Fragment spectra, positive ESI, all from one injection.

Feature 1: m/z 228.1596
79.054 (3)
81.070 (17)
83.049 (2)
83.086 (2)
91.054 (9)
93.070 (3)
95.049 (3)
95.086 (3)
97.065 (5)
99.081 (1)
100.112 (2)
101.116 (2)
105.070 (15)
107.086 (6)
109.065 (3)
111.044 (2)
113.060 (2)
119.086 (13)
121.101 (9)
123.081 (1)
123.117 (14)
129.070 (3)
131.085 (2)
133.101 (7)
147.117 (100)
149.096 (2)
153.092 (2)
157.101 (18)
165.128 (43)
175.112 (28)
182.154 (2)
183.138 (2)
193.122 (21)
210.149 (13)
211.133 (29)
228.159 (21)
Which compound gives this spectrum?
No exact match. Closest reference: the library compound, NC(CCCCCC(=O)O)CCCCC(=O)O ([M+H]+ 246.1700), shifted by -18.0106 (-H2O). That gives C12H22NO3+. Probably water lost: an anhydro form, or an in-source dehydration ion of the same compound; the site is not known. The formula is firmer than the structure. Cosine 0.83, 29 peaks. Retention time: 5.4 min.
Peak assignments: 228.159 = C12H22NO3+ (precursor); 211.133 = C12H19O3+ (loss of NH3); 193.122 = C12H17O2+ (loss of H2O + NH3); 175.112 = C12H15O+ (loss of 2 H2O + NH3); 165.128 = C11H17O+ (loss of CH5NO2); 157.101 = C12H13+ (loss of H9NO3); 149.096 = C10H13O+ (loss of C2H9NO2); 147.117 = C11H15+ (loss of CH7NO3); 133.101 = C10H13+ (loss of C2H9NO3); 131.085 = C10H11+ (loss of C2H11NO3); 129.070 = C10H9+ (loss of C2H13NO3); 123.117 = C9H15+; 121.101 = C9H13+; 119.086 = C9H11+; 113.060 = C6H9O2+; 111.044 = C6H7O2+; 109.065 = C7H9O+; 107.086 = C8H11+; 105.070 = C8H9+; 99.081 = C6H11O+; 97.065 = C6H9O+; 95.086 = C7H11+; 95.049 = C6H7O+; 93.070 = C7H9+; 91.054 = C7H7+; 83.086 = C6H11+; 83.049 = C5H7O+; 81.070 = C6H9+; 79.054 = C6H7+

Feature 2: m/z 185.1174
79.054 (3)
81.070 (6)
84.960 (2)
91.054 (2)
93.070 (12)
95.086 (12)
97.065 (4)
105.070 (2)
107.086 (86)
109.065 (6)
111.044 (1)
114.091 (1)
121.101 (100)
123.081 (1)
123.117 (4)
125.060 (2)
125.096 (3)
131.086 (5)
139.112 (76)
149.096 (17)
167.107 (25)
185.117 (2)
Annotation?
The ion is C10H17O3+. Retention time: 6.1 min.
Peak assignments: 185.117 = C10H17O3+ (precursor); 167.107 = C10H15O2+ (loss of H2O); 149.096 = C10H13O+ (loss of 2 H2O); 139.112 = C9H15O+ (loss of CH2O2); 131.086 = C10H11+ (loss of 3 H2O); 121.101 = C9H13+ (loss of CH2O2 + H2O); 109.065 = C7H9O+ (loss of C3H8O2); 107.086 = C8H11+ (loss of C2H6O3); 97.065 = C6H9O+ (loss of C4H8O2); 95.086 = C7H11+ (loss of C3H6O3); 93.070 = C7H9+ (loss of C3H8O3); 81.070 = C6H9+

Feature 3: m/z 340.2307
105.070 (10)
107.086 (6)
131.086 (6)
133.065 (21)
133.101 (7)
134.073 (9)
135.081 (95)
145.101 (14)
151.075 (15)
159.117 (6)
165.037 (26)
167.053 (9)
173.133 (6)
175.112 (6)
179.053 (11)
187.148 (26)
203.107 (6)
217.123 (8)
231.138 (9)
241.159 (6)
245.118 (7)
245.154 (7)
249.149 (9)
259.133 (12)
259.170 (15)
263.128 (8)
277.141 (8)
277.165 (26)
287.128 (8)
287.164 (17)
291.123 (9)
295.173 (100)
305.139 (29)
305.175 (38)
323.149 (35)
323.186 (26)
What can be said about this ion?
The ion is C19H34NO2S+. Retention time: 6.9 min.
Peak assignments: 295.173 = C17H27O2S+ (loss of C2H7N); 187.148 = C14H19+; 179.053 = C10H11OS+; 175.112 = C12H15O+; 173.133 = C13H17+; 167.053 = C9H11OS+; 165.037 = C9H9OS+; 159.117 = C12H15+; 151.075 = C9H11O2+; 145.101 = C11H13+; 135.081 = C9H11O+; 133.101 = C10H13+; 133.065 = C9H9O+; 131.086 = C10H11+; 107.086 = C8H11+; 105.070 = C8H9+

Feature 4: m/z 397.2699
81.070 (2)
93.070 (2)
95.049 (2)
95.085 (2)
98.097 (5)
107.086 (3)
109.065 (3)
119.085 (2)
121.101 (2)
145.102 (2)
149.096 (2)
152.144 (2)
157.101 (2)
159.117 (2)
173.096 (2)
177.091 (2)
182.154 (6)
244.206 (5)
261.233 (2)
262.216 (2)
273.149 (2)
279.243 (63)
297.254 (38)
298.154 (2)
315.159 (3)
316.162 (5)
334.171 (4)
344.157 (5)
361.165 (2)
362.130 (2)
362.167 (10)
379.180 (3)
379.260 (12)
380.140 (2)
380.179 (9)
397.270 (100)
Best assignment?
C21H37N2O5+; most likely C21H36N2O5 as [M+H]+. No structure assigned. Retention time: 5.7 min.
Peak assignments: 397.270 = C21H37N2O5+ (precursor); 379.260 = C21H35N2O4+ (loss of H2O); 297.254 = C17H33N2O2+; 279.243 = C17H31N2O+; 244.206 = C17H26N+; 182.154 = C11H20NO+; 109.065 = C7H9O+; 107.086 = C8H11+; 98.097 = C6H12N+

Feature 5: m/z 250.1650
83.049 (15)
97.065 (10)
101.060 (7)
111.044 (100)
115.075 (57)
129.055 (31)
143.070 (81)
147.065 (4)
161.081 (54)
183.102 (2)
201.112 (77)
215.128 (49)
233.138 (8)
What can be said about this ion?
The ion is C11H24NO5+. Retention time: 5.9 min.
Peak assignments: 233.138 = C11H21O5+ (loss of NH3); 215.128 = C11H19O4+ (loss of H2O + NH3); 201.112 = C10H17O4+ (loss of CH7NO); 161.081 = C7H13O4+ (loss of C4H11NO); 129.055 = C6H9O3+; 115.075 = C6H11O2+; 111.044 = C6H7O2+; 101.060 = C5H9O2+; 97.065 = C6H9O+; 83.049 = C5H7O+

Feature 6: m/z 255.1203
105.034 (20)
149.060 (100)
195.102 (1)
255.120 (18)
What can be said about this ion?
C11H20NaO5+; most likely C11H20O5 as [M+Na]+. No structure assigned. Another ion of the same compound would help confirm this. Retention time: 5.9 min.
Peak assignments: 255.120 = C11H20NaO5+ (precursor); 149.060 = C9H9O2+; 105.034 = C7H5O+

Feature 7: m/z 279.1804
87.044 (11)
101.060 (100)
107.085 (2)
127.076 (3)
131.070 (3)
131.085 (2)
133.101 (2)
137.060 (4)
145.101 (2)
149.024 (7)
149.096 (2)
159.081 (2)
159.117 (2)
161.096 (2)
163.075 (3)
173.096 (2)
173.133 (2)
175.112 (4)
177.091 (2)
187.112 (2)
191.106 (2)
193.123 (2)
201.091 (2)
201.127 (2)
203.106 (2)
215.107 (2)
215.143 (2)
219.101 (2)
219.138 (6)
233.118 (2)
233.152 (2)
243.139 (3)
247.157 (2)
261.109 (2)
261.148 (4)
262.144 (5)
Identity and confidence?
The ion is C13H27O6+. Another ion of the same compound would help confirm this. Retention time: 5.3 min.
Peak assignments: 137.060 = C8H9O2+; 101.060 = C5H9O2+; 87.044 = C4H7O2+

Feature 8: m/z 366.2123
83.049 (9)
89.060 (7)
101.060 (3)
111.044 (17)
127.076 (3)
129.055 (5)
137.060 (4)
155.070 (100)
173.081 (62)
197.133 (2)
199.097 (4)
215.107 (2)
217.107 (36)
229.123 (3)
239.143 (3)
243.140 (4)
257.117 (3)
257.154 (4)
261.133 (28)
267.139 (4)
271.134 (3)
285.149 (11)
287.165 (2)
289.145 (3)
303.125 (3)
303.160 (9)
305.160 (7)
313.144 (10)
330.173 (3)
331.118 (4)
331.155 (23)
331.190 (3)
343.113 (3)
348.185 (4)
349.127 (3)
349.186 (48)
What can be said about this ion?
C16H32NO8+; most likely C16H28O8 as [M+NH4]+. No structure assigned. Retention time: 5.5 min.
Peak assignments: 349.186 = C16H29O8+ (loss of NH3); 305.160 = C14H25O7+ (loss of C2H7NO); 261.133 = C12H21O6+; 217.107 = C10H17O5+; 173.081 = C8H13O4+; 155.070 = C8H11O3+; 137.060 = C8H9O2+; 129.055 = C6H9O3+; 111.044 = C6H7O2+; 89.060 = C4H9O2+; 83.049 = C5H7O+

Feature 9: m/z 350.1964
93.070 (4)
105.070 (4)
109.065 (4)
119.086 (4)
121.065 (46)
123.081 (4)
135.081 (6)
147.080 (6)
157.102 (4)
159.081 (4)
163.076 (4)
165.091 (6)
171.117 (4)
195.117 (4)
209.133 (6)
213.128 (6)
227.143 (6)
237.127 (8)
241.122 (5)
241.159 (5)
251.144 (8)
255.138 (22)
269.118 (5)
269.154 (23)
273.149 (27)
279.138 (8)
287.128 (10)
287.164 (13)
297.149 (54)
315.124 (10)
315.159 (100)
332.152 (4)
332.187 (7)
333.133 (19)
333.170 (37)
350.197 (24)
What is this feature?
The ion is C19H28NO5+. Retention time: 6.2 min.
Peak assignments: 350.197 = C19H28NO5+ (precursor); 333.170 = C19H25O5+ (loss of NH3); 315.159 = C19H23O4+ (loss of H2O + NH3); 297.149 = C19H21O3+ (loss of 2 H2O + NH3); 287.164 = C18H23O3+ (loss of CH5NO2); 287.128 = C17H19O4+ (loss of C2H9NO); 279.138 = C19H19O2+ (loss of H9NO3); 273.149 = C17H21O3+ (loss of C2H7NO2); 269.154 = C18H21O2+ (loss of CH7NO3); 269.118 = C17H17O3+ (loss of C2H11NO2); 255.138 = C17H19O2+ (loss of C2H9NO3); 251.144 = C18H19O+ (loss of CH9NO4); 241.159 = C17H21O+; 241.122 = C16H17O2+; 237.127 = C17H17O+; 227.143 = C16H19O+; 213.128 = C15H17O+; 209.133 = C16H17+; 171.117 = C13H15+; 165.091 = C10H13O2+; 163.076 = C10H11O2+; 159.081 = C11H11O+; 157.102 = C12H13+; 147.080 = C10H11O+; 135.081 = C9H11O+; 123.081 = C8H11O+; 121.065 = C8H9O+; 119.086 = C9H11+; 109.065 = C7H9O+; 93.070 = C7H9+

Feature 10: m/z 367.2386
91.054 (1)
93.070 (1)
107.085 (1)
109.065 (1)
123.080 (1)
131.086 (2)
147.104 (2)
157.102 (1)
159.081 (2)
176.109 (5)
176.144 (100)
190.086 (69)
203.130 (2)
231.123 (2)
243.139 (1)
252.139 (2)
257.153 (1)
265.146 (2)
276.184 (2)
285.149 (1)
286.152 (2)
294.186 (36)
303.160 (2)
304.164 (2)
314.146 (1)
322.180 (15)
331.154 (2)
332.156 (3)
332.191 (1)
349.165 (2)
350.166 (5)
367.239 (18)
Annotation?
Level 2: 2-Benzyl-2-dimethylamino-1-(4-morpholinophenyl)-1-butanone | C23H30N2O2 | [M+H]+ | CCC(Cc1ccccc1)(C(=O)c1ccc(N2CCOCC2)cc1)N(C)C. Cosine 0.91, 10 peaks. Retention time: 5.9 min.
Peak assignments: 367.239 = C23H31N2O2+ (precursor); 322.180 = C21H24NO2+ (loss of C2H7N); 294.186 = C20H24NO+ (loss of C3H7NO); 252.139 = C17H18NO+; 190.086 = C11H12NO2+; 176.144 = C12H18N+; 159.081 = C11H11O+; 131.086 = C10H11+

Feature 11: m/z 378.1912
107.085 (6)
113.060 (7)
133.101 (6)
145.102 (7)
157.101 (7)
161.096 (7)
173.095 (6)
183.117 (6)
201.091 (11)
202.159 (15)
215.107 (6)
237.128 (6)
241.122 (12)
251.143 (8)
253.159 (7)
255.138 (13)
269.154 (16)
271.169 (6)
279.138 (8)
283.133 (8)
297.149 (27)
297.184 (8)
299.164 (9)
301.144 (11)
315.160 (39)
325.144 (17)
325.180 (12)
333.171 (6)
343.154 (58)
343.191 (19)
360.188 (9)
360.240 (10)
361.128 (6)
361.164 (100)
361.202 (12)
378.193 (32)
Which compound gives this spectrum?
C20H28NO6+; most likely C20H24O6 as [M+NH4]+. No structure assigned. Retention time: 6.7 min.
Peak assignments: 378.193 = C20H28NO6+ (precursor); 361.164 = C20H25O6+ (loss of NH3); 343.154 = C20H23O5+ (loss of H2O + NH3); 333.171 = C19H25O5+ (loss of CH3NO); 325.144 = C20H21O4+ (loss of 2 H2O + NH3); 315.160 = C19H23O4+ (loss of CH5NO2); 301.144 = C18H21O4+ (loss of C2H7NO2); 299.164 = C19H23O3+ (loss of CH5NO3); 297.149 = C19H21O3+ (loss of CH7NO3); 283.133 = C18H19O3+ (loss of C2H9NO3); 279.138 = C19H19O2+ (loss of CH9NO4); 271.169 = C18H23O2+; 269.154 = C18H21O2+; 255.138 = C17H19O2+; 253.159 = C18H21O+; 251.143 = C18H19O+; 241.122 = C16H17O2+; 237.128 = C17H17O+; 215.107 = C14H15O2+; 202.159 = C14H20N+; 201.091 = C13H13O2+; 183.117 = C14H15+; 173.095 = C12H13O+; 161.096 = C11H13O+; 157.101 = C12H13+; 145.102 = C11H13+; 133.101 = C10H13+; 113.060 = C6H9O2+; 107.085 = C8H11+

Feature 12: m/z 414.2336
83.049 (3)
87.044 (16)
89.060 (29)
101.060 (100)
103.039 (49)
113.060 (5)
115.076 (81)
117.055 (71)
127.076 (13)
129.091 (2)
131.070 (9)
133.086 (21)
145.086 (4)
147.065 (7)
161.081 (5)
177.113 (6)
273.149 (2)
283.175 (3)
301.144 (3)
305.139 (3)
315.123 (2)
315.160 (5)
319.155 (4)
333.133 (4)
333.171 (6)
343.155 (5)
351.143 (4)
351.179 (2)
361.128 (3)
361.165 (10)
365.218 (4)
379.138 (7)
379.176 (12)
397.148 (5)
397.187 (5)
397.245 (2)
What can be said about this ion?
C17H36NO10+; most likely C17H32O10 as [M+NH4]+. No structure assigned. Retention time: 5.3 min.
Peak assignments: 177.113 = C8H17O4+; 161.081 = C7H13O4+; 147.065 = C6H11O4+; 133.086 = C6H13O3+; 131.070 = C6H11O3+; 127.076 = C7H11O2+; 117.055 = C5H9O3+; 115.076 = C6H11O2+; 113.060 = C6H9O2+; 103.039 = C4H7O3+; 101.060 = C5H9O2+; 89.060 = C4H9O2+; 87.044 = C4H7O2+

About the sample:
Source given for the study: Ocean Environmental Samples
Instrument: Q Exactive
Method: Q Exactive
Study: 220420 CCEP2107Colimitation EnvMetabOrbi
Tags: Ocean
MassIVE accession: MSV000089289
